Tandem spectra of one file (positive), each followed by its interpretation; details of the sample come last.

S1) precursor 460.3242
# Major, above 33% of base peak
460.328 [C24H46NO7+ precursor] 407.281 [C24H39O5+ loss of 2 H2O + NH3] 389.268 [C24H37O4+ loss of H9NO3] 425.289 [C24H41O6+ loss of H2O + NH3] 371.258 [C24H35O3+ loss of H11NO4]
# Moderate, 8-33%
347.255 343.268 261.220 321.239 361.279 353.245 305.238 263.240
# Minor, below 8%
443.328 442.368 343.198 263.233 317.245 175.149 [C13H19+] 303.229 161.126 97.030 333.240 311.250 137.128 245.222 127.041 207.136
Result: Ion formula C24H46NO7+; adduct and structure open. (p = 0.91). RT 1.8 min.

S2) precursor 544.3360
# Major, above 33% of base peak
544.337 [C26H52NNaO7P+ precursor] 485.264 [C23H43NaO7P+ loss of C3H9N]
# Moderate, 8-33%
104.108 [C5H14NO+]
# Minor, below 8%
339.290 [C21H39O3+] 146.981 [C2H5NaO4P+] 542.595 441.237 [C21H39NaO6P+ loss of C5H13NO]
Result: Level 3: C26H52NO7P | [M+Na]+ | LPC 18:1 or isomer. The chain is known only by its carbons and double bonds. Compound class: lysophosphatidylcholine. RT 1.8 min.

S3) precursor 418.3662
# Major, above 33% of base peak
401.341 [C27H45O2+ loss of NH3]
# Moderate, 8-33%
383.330 [C27H43O+ loss of H2O + NH3] 418.367 [C27H48NO2+ precursor] 365.321 [C27H41+ loss of 2 H2O + NH3]
# Minor, below 8%
184.072 355.336 175.112
Result: Ion formula C27H48NO2+; adduct and structure open. (p = 1.00). RT 4.2 min.

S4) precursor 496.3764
# Major, above 33% of base peak
496.377 [C25H55NO6P+ precursor]
# Moderate, 8-33%
453.333 [C23H50O6P+ loss of C2H5N] 478.367 [C25H53NO5P+ loss of H2O]
# Minor, below 8%
184.072 461.363 283.176 355.357 [C23H47O2+ loss of C2H8NO4P] 479.391 313.275 [C19H37O3+ loss of C6H18NO3P] 133.085 62.062 479.366 478.317 435.313 153.062 177.112 324.362 [C22H46N+ loss of C3H9O6P] 173.019 414.286 104.110 494.776 435.338 155.011 [C3H8O5P+] 419.347 324.338 322.339 169.199 166.062
Result: Ion formula C25H55NO6P+; adduct and structure open. Class: Glycerophospholipids. (p = 0.93). RT 3.9 min.

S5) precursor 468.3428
# Major, above 33% of base peak
468.343 [C23H51NO6P+ precursor]
# Moderate, 8-33%
450.335 [C23H49NO5P+ loss of H2O] 425.302 [C21H46O6P+ loss of C2H5N]
# Minor, below 8%
283.175 327.325 [C21H43O2+ loss of C2H8NO4P] 451.372 155.011 [C3H8O5P+] 407.285 177.115 294.312 296.325 173.021 [C3H10O6P+] 89.063 62.062 98.988 184.073 [C5H15NO4P+] 314.330 312.325 [C20H42NO+ loss of C3H9O5P] 295.314 75.045 [C3H7O2+] 57.077 113.136 451.351 450.367 97.100 88.113 75.051 127.111
Result: Ion formula C23H51NO6P+; adduct and structure open. Class: Glycerophospholipids. (p = 0.99). RT 3.0 min.

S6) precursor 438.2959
# Major, above 33% of base peak
438.300 [C21H45NO6P+ precursor]
# Moderate, 8-33%
266.283 [C18H36N+ loss of C3H9O6P] 239.151 284.295 [C18H38NO+ loss of C3H7O5P] 420.288 [C21H43NO5P+ loss of H2O] 421.357
# Minor, below 8%
133.085 364.263 395.259 319.194 155.012 [C3H8O5P+] 177.114 195.124 89.060 403.262 421.284 84.088
Result: Tentative: LPE O-16:1 (C21H44NO6P, [M+H]+). Double-bond position and branching are not determined. Class: ether lysophosphatidylethanolamine. RT 2.0 min.

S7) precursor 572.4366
# Major, above 33% of base peak
572.435 [C28H62NO10+ precursor]
# Moderate, 8-33%
555.410 [C28H59O10+ loss of NH3] 449.148 415.257 [C18H39O10+ loss of C10H23N] 274.273 [C16H36NO2+]
# Minor, below 8%
393.085 133.086 [C6H13O3+] 89.061 [C4H9O2+] 555.189 234.195 387.284 554.361 177.112 [C8H17O4+] 490.306 555.435 184.077 [C12H10NO+] 273.242 [C16H33O3+] 555.297 519.348 274.285 283.175 [C12H27O7+] 274.252 [C19H32N+] 265.165 [C12H25O6+] 149.025 555.269 555.172 229.225 451.081
Result: Ion formula C28H62NO10+; adduct and structure open. (p = 0.98). RT 1.1 min.

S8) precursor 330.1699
# Major, above 33% of base peak
149.023 [C8H5O3+ loss of C11H19NO] 91.055 [C7H7+] 313.143 [C19H21O4+ loss of NH3] 205.085 [C12H13O3+ loss of C7H11NO]
# Minor, below 8%
239.068 121.029 295.231 65.040
Result: Ion formula C19H24NO4+; adduct and structure open. Class: Benzene and substituted derivatives. (p = 1.00). RT 1.1 min.

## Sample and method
Organism or sample type: Rattus norvegicus
Run details: material: plasma; treatment: ad libitum feeding; method: reversed phase LC-QTOF; feeding state: Fed; genotype: low capacity runner; time: 52 weeks of diet
Data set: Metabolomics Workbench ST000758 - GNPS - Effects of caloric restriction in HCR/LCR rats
